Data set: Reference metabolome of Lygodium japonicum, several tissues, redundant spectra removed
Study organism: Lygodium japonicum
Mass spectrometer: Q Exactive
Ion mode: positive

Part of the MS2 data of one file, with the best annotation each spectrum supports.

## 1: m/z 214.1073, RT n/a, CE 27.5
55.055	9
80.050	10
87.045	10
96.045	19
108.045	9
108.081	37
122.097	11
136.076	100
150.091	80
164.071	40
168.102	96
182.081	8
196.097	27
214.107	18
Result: C10H16NO4+; most likely C10H15NO4 as [M+H]+. No structure assigned. Likely class: Carboxylic acids and derivatives. Confidence 0.97.

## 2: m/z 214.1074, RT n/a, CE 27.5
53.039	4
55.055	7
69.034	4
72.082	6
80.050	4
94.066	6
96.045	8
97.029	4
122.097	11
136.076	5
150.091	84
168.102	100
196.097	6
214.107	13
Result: C10H16NO4+; most likely C10H15NO4 as [M+H]+. No structure assigned. Likely class: Carboxylic acids and derivatives. Confidence 0.98.

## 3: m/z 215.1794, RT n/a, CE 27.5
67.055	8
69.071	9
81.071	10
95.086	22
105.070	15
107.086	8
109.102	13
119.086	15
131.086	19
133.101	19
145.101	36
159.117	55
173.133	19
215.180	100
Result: Composition C16H23+; not identified further. Confidence 1.00.

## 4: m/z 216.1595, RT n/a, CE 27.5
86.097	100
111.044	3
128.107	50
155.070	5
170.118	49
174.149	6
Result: Putatively Ethyl 3-(N-butylacetamido)propionate (C11H21NO3, [M+H]+): CCOC(=O)CCN(CCCC)C(C)=O

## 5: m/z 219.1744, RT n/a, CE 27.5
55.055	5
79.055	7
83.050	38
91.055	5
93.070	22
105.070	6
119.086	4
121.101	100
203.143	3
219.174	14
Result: Composition C15H23O+; not identified further. Likely class: Prenol lipids. Confidence 1.00.
Candidates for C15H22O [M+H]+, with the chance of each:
Curlone, C=C1C=CC(C(C)CC(=O)C=C(C)C)CC1 (43%)
something else (57%)

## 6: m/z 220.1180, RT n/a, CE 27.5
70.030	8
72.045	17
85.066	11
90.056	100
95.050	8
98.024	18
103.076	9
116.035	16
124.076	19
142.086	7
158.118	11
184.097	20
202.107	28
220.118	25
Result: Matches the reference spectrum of pantothenic acid. Formula C9H17NO5, ion [M+H]+, structure CC(C)(CO)C(O)C(=O)NCCC(=O)O.

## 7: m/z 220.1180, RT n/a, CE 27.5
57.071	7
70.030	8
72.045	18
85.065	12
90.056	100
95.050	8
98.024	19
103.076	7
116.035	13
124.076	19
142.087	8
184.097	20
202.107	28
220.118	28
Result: [M+H]+ of pantothenic acid (C9H17NO5); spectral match. CC(C)(CO)C(O)C(=O)NCCC(=O)O. Compound class: Organooxygen compounds.

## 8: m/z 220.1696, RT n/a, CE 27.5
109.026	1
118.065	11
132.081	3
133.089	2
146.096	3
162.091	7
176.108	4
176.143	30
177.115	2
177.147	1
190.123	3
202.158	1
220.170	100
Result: C14H22NO+; most likely C14H21NO as [M+H]+. No structure assigned. Confidence 0.98.
Candidates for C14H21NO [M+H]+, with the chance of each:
4-(4-butylphenyl)morpholine, CCCCc1ccc(N2CCOCC2)cc1 (14%)
4-[4-(2-methylpropyl)phenyl]morpholine, CC(C)Cc1ccc(N2CCOCC2)cc1 (5%)
4-[3-(2-methylpropyl)phenyl]morpholine, CC(C)Cc1cccc(N2CCOCC2)c1 (4%)
something else (77%)

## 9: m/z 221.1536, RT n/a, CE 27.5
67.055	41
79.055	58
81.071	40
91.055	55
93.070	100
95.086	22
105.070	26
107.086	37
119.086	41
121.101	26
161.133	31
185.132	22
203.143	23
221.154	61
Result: Composition C14H21O2+; not identified further. Confidence 1.00.

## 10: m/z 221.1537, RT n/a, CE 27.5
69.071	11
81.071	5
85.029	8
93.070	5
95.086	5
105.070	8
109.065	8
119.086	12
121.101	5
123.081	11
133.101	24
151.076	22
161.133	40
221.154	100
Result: Composition C14H21O2+; not identified further. Confidence 0.99.

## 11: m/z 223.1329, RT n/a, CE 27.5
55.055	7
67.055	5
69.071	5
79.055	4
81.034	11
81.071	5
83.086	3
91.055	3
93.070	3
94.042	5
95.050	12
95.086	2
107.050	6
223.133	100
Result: Composition C13H19O3+; not identified further. Confidence 0.99.

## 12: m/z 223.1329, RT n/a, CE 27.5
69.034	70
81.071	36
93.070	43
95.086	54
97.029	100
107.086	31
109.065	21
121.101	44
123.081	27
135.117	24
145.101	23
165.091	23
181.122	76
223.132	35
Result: Composition C13H19O3+; not identified further. Confidence 0.99.

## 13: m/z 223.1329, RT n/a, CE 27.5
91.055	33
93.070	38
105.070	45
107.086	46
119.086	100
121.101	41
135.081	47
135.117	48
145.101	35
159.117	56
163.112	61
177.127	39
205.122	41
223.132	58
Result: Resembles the [M+H-2H2O]+ spectrum of Dihydroartemisinin (CC1CCC2C(C)C(O)OC3OC4(C)CCC1C32OO4, m/z 249.1485); the precursor differs by -C2H2. That gives C13H19O3+. The formula is firmer than the structure.

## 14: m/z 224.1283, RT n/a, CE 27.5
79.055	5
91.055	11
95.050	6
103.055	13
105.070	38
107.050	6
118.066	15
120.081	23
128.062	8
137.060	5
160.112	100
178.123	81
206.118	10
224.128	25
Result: Composition C12H18NO3+; not identified further. Likely class: Carboxylic acids and derivatives. Confidence 1.00.

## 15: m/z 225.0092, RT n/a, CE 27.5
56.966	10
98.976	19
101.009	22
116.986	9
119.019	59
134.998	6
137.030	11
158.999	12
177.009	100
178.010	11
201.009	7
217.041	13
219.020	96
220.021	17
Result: Not annotated.

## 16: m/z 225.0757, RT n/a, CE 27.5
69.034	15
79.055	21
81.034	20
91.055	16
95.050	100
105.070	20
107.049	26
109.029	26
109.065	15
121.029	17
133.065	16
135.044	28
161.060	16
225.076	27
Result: Composition C11H13O5+; not identified further. Confidence 1.00.

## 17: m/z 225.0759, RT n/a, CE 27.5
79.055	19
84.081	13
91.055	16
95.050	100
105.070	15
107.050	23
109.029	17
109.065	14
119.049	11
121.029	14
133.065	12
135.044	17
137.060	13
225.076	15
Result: Formula only (level 4): ion C11H13O5+; adduct uncertain.

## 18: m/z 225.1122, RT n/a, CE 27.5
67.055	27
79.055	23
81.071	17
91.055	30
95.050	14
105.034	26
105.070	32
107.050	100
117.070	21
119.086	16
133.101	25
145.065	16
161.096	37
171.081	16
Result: C12H17O4+; most likely C12H16O4 as [M+H]+. No structure assigned. Confidence 0.95.

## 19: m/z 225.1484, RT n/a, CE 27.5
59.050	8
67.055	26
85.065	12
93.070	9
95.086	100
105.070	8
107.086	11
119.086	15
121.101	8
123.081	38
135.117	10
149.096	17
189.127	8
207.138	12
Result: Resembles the [M+H-H2O]+ spectrum of a known compound (CC(=O)CCCCC(=O)CCCCC(=O)O, m/z 211.1329); the precursor differs by +CH2. That gives C13H21O3+. The formula is firmer than the structure.

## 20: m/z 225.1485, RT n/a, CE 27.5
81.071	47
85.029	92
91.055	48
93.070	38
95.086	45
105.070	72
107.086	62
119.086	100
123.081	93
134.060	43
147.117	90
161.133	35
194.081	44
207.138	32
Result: C13H21O3+; most likely C13H20O3 as [M+H]+. No structure assigned. Confidence 0.73.
